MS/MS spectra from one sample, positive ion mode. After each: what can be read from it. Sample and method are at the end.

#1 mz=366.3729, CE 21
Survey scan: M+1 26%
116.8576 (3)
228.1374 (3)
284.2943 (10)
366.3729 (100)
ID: The ion is C24H48NO+. RT = 1330 s.
Peak formulas, by exact mass: 284.2943 C18H38NO+ (C6H10 lost); 366.3729 C24H48NO+ precursor

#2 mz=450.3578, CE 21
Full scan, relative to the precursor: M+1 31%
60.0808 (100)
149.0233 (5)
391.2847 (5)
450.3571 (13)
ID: The ion is C27H48NO4+. RT = 1332 s.
Peak formulas, by exact mass: 60.0808 C3H10N+; 149.0233 C8H5O3+; 391.2847 C24H39O4+ (C3H9N lost); 450.3571 C27H48NO4+ precursor

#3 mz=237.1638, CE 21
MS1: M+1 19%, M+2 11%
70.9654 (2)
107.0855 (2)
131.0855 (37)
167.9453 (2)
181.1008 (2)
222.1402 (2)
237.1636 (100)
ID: Ion formula probably C18H21+. RT = 1332 s.
Peak formulas, by exact mass: 107.0855 C8H11+ (C10H10 lost); 131.0855 C10H11+ (C8H10 lost); 181.1008 C14H13+ (C4H8 lost); 237.1636 C18H21+ precursor

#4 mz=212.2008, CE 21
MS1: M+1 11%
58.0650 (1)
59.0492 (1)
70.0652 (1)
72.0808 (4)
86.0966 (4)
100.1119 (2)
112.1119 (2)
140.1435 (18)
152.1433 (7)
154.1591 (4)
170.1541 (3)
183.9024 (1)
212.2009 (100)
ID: The ion is C13H26NO+. RT = 1333 s.
Peak formulas, by exact mass: 58.0650 C3H8N+ (C10H18O lost); 59.0492 C3H7O+ (C10H19N lost); 70.0652 C4H8N+ (C9H18O lost); 72.0808 C4H10N+ (C9H16O lost); 86.0966 C5H12N+ (C8H14O lost); 100.1119 C6H14N+ (C7H12O lost); 112.1119 C7H14N+ (C6H12O lost); 140.1435 C9H18N+ (C4H8O lost); 152.1433 C10H18N+ (C3H8O lost); 154.1591 C10H20N+ (C3H6O lost); 170.1541 C10H20NO+ (C3H6 lost); 212.2009 C13H26NO+ precursor

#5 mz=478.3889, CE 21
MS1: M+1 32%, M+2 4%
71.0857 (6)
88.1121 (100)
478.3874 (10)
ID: Ion formula probably C29H52NO4+. RT = 1338 s.
Peak formulas, by exact mass: 71.0857 C5H11+; 88.1121 C5H14N+; 478.3874 C29H52NO4+ precursor

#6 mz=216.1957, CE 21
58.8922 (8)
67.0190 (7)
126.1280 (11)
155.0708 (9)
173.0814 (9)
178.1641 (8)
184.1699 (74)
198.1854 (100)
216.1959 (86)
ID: Likely formula C12H25NO2 ([M+H]+, ion C12H26NO2+). RT = 1339 s.
Peak formulas, by exact mass: 126.1280 C8H16N+ (C4H10O2 lost); 184.1699 C11H22NO+ (CH4O lost); 198.1854 C12H24NO+ (H2O lost); 216.1959 C12H26NO2+ precursor

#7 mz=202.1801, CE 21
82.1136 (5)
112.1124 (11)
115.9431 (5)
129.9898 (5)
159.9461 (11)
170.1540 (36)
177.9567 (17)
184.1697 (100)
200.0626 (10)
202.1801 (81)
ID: Likely formula C11H23NO2 ([M+H]+, ion C11H24NO2+). RT = 1339 s.
Candidates for C11H23NO2 [M+H]+, with the chance of each: 11-aminoundecanoicacid, NCCCCCCCCCCC(=O)O, p=11%; other, p=89%
Peak formulas, by exact mass: 112.1124 C7H14N+ (C4H10O2 lost); 170.1540 C10H20NO+ (CH4O lost); 184.1697 C11H22NO+ (H2O lost); 202.1801 C11H24NO2+ precursor

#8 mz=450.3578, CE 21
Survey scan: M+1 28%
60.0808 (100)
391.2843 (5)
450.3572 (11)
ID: The ion is C27H48NO4+. RT = 1341 s.
Peak formulas, by exact mass: 60.0808 C3H10N+; 391.2843 C24H39O4+ (C3H9N lost); 450.3572 C27H48NO4+ precursor

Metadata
Organism: Homo sapiens; human cytomegalovirus
MS platform: Thermo Orbitrap Exploris 240
Study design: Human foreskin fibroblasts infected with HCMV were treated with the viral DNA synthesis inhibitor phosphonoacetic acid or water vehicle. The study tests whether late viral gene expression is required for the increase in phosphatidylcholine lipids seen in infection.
Time: 72 hours post infection
Method: positive mode, reversed phase C18
Strain: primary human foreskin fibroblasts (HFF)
Treatment: HCMV infection with vehicle (water)
Material: cultured primary fibroblast cells
Title: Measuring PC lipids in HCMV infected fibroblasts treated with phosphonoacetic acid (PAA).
